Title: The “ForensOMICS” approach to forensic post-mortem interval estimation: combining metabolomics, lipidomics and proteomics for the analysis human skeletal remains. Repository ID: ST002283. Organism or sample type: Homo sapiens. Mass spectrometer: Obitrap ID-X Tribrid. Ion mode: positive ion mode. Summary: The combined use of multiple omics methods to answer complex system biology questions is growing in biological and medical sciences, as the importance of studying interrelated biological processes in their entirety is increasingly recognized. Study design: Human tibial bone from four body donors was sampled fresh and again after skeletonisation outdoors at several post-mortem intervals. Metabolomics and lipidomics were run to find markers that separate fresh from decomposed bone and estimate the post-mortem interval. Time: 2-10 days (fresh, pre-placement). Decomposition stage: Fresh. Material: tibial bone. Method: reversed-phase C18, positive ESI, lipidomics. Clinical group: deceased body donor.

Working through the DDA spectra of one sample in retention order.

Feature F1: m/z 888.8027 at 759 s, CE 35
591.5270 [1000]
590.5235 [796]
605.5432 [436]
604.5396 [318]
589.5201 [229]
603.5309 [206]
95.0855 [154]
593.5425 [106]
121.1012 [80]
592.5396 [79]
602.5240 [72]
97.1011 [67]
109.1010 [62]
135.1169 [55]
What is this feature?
Level 3: TG 53:3 | C56H102O6 | [M+NH4]+. Only the total of carbons and double bonds is known.

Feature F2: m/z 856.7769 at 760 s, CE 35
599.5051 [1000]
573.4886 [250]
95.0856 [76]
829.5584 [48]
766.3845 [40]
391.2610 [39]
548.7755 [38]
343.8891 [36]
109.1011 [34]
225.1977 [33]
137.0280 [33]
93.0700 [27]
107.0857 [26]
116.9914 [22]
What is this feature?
C55H102NO5+; most likely C55H98O5 as [M+NH4]+. No structure assigned. Class: Glycerolipids.

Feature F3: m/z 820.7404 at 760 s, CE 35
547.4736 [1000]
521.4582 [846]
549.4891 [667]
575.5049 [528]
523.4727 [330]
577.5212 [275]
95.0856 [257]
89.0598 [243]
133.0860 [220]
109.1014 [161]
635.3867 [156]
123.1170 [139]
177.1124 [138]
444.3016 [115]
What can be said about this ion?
C51H98NO6+; most likely C51H94O6 as [M+NH4]+. No structure assigned. Class: Glycerolipids.

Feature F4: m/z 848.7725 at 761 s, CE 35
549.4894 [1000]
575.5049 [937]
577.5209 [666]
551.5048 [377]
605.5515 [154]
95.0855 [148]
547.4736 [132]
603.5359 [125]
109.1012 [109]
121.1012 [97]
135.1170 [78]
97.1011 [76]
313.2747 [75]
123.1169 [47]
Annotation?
triacylglycerol; TG 50:2; C53H98O6; [M+NH4]+.

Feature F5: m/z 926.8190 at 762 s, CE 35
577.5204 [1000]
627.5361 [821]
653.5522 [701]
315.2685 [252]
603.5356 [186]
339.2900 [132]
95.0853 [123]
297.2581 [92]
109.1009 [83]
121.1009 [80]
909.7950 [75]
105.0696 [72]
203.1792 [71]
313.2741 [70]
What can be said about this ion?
Lipid: TG 56:5 (C59H104O6, [M+NH4]+).

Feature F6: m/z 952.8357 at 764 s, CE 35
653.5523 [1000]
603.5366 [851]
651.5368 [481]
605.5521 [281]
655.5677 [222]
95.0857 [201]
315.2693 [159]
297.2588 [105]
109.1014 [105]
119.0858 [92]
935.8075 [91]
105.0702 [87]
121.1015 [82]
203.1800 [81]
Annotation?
Level 3: TG 58:6 | C61H106O6 | [M+NH4]+.

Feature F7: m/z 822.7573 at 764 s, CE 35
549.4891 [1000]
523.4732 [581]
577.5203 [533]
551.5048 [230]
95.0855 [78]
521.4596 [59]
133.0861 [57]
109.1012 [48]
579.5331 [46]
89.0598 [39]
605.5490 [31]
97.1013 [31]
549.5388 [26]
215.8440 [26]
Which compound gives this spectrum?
C51H100NO6+; most likely C51H96O6 as [M+NH4]+. No structure assigned. Class: Glycerolipids.

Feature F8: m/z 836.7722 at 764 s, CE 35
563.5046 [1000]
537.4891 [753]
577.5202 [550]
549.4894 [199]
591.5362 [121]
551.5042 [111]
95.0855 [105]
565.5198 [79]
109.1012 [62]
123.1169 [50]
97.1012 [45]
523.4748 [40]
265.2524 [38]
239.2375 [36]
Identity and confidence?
triacylglycerol; TG 49:1; C52H98O6; [M+NH4]+.

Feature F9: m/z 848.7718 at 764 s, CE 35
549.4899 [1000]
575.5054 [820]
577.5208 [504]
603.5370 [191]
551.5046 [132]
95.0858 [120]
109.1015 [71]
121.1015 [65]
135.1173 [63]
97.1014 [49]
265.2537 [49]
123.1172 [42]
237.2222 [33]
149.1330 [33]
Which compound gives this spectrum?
Lipid: TG 50:2 (C53H98O6, [M+NH4]+). Sum composition; the individual chains are not resolved.

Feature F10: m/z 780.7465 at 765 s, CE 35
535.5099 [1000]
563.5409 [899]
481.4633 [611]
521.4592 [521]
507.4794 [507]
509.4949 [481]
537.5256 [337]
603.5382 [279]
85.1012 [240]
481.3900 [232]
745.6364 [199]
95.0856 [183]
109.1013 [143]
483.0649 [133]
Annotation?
C49H98NO5+; most likely C49H94O5 as [M+NH4]+. No structure assigned. Class: Glycerolipids.

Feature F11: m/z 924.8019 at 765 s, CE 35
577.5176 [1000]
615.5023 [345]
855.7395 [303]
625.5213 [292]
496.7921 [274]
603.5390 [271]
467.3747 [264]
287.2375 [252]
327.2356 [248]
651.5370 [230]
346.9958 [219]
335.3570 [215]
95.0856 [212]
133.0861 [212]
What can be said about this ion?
Ion formula C59H106NO6+; adduct and structure open. Class: Glycerolipids.

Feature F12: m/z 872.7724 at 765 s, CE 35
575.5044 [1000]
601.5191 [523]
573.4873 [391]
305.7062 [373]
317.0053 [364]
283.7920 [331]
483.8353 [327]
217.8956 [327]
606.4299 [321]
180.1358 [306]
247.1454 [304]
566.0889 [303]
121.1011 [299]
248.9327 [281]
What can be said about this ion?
[M+NH4]+ of TG 52:4, C55H98O6 (rule-based lipid annotation). Only the total of carbons and double bonds is known.

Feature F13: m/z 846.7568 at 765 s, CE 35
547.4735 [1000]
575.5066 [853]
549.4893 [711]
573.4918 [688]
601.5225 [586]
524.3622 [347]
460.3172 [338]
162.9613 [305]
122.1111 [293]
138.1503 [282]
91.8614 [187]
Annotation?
Level 3: TG 50:3 | C53H96O6 | [M+NH4]+.

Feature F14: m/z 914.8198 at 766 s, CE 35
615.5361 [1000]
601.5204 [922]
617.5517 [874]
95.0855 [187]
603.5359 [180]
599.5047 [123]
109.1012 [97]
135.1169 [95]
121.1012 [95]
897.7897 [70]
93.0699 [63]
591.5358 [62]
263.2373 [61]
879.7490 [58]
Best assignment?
Lipid: TG 55:4 (C58H104O6, [M+NH4]+). Only the total of carbons and double bonds is known.

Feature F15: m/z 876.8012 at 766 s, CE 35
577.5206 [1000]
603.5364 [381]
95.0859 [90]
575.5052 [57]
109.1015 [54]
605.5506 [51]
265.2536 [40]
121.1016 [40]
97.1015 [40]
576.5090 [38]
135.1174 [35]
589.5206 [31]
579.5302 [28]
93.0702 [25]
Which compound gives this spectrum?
Lipid: TG 52:2 (C55H102O6, [M+NH4]+). Only the total of carbons and double bonds is known.

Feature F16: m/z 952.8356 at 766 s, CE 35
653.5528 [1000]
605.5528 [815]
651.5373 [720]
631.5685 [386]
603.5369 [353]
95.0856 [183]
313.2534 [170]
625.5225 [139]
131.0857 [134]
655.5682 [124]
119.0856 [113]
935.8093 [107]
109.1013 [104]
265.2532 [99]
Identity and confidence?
triacylglycerol; TG 58:6; C61H106O6; [M+NH4]+. Only the total of carbons and double bonds is known.

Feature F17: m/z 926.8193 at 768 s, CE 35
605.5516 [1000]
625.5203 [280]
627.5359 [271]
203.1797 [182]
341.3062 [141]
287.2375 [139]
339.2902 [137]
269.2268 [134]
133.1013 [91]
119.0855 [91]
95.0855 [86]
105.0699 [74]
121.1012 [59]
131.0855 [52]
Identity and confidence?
Lipid: TG 56:5 (C59H104O6, [M+NH4]+).

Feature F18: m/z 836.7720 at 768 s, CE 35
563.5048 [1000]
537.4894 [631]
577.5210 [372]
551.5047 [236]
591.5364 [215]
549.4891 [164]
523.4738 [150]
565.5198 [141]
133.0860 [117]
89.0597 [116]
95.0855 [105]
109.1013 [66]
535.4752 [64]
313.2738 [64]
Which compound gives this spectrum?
[M+NH4]+ of TG 49:1, C52H98O6 (rule-based lipid annotation). Sum composition; the individual chains are not resolved.

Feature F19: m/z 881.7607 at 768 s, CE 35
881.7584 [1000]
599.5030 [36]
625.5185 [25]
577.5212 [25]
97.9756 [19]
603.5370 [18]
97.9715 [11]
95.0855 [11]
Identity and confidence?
C55H102NaO6+; most likely C55H102O6 as [M+Na]+. No structure assigned. Class: Glycerolipids.

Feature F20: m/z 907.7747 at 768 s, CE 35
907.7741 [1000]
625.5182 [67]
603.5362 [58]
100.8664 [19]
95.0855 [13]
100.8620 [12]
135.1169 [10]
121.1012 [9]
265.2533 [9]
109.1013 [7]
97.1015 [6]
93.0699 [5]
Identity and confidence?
C57H104NaO6+; most likely C57H104O6 as [M+Na]+. No structure assigned. Class: Glycerolipids.

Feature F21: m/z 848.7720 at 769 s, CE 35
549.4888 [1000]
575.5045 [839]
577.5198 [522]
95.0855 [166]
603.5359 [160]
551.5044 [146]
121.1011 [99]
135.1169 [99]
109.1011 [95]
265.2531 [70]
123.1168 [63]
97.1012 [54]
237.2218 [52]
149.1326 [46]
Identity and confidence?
triacylglycerol; TG 50:2; C53H98O6; [M+NH4]+. Only the total of carbons and double bonds is known.

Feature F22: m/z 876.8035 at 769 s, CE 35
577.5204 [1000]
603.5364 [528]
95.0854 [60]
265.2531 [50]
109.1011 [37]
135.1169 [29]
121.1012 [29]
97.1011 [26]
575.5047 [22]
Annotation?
triacylglycerol; TG 52:2; C55H102O6; [M+NH4]+.

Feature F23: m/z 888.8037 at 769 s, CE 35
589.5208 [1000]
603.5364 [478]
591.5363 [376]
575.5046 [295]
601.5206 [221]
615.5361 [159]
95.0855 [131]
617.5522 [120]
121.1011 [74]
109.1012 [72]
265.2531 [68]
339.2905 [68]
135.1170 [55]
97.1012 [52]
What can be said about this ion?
triacylglycerol; TG 53:3; C56H102O6; [M+NH4]+. Only the total of carbons and double bonds is known.

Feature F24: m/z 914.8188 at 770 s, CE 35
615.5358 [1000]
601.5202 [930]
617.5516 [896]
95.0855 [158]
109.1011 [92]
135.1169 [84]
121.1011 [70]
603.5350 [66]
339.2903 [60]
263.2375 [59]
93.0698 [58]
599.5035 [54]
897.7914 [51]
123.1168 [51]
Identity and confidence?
Lipid: TG 55:4 (C58H104O6, [M+NH4]+). Sum composition; the individual chains are not resolved.

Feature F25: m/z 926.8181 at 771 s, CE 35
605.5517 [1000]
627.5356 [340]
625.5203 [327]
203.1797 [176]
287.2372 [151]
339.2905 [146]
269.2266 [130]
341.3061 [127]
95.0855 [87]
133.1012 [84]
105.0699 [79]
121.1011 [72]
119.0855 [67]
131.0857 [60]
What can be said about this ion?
C59H108NO6+; most likely C59H104O6 as [M+NH4]+. No structure assigned.

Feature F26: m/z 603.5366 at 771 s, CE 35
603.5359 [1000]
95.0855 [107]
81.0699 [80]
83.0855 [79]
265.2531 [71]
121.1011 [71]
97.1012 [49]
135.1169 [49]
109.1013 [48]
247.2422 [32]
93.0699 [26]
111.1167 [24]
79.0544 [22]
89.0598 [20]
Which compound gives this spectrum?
Ion formula C39H71O4+; adduct and structure open. Class: Glycerolipids.

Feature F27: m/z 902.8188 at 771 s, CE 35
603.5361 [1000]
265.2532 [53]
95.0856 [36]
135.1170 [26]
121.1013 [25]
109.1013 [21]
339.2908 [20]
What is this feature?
Level 3: TG 54:3 | C57H104O6 | [M+NH4]+.

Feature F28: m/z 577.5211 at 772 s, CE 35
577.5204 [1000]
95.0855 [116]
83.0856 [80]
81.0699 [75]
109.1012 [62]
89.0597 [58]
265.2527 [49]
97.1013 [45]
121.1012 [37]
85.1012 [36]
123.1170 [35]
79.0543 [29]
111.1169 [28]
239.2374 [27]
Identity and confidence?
Ion formula C37H69O4+; adduct and structure open.

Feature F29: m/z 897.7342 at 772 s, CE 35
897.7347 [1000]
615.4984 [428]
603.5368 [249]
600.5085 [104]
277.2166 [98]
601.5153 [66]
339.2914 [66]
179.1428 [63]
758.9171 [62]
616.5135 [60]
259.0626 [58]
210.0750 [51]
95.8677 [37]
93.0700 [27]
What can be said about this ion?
Tentative composition C55H102KO6+.

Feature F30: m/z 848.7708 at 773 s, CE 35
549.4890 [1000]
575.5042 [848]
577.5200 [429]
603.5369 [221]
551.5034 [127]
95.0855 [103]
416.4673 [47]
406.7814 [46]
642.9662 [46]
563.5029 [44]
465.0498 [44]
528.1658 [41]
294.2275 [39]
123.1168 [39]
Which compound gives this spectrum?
Level 3: TG 50:2 | C53H98O6 | [M+NH4]+. Only the total of carbons and double bonds is known.
